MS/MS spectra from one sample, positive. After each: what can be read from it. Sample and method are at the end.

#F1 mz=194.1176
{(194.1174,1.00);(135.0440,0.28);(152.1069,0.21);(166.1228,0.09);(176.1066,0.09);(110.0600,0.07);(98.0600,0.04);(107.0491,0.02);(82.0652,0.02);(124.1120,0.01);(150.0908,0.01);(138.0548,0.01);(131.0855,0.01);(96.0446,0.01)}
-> Composition C11H16NO2+; not identified further. Possibly formed in the source. Elutes at 223 s.

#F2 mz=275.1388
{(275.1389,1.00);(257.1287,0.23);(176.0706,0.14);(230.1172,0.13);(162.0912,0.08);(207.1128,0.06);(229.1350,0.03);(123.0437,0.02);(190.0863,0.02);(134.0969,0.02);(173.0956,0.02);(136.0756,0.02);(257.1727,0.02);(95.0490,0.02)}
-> Fragment formulas: 257.1287 C15H17N2O2+, 230.1172 C14H16NO2+, 176.0706 C10H10NO2+. Composition C15H19N2O3+; not identified further. Elutes at 224 s.

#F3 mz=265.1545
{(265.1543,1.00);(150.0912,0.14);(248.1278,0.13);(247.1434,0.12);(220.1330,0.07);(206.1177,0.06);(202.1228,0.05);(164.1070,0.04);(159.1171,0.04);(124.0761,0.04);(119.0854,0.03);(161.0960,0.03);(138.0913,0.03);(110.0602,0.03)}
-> Composition C14H21N2O3+; not identified further. Elutes at 222 s.

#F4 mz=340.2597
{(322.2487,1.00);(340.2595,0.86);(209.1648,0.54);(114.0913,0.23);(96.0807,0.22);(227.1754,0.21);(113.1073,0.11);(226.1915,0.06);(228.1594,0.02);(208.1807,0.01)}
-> Composition C18H34N3O3+; not identified further. Class: Lactams. Elutes at 224 s.

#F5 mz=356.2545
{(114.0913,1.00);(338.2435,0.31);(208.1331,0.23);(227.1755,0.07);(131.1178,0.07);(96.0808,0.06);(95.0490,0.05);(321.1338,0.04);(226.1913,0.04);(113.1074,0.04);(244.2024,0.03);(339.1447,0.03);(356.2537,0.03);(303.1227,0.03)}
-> Ion C18H34N3O4+, likely [M+H]+ of C18H33N3O4; structure open. Elutes at 222 s.
Structure candidates for C18H33N3O4 [M+H]+, most likely first: CC(=O)CCCC(=O)NCCCCCC(=O)NCCCCCC(N)=O (in silico), p=0.23; something else, p=0.77

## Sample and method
Source given for the study: environmental samples
Mass spectrometer: Q Exactive
Sample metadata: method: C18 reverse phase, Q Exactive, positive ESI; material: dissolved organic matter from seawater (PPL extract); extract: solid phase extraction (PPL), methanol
Study: Lab ETNP 2017 and 2018
Keywords: DOM, marine metabolomes
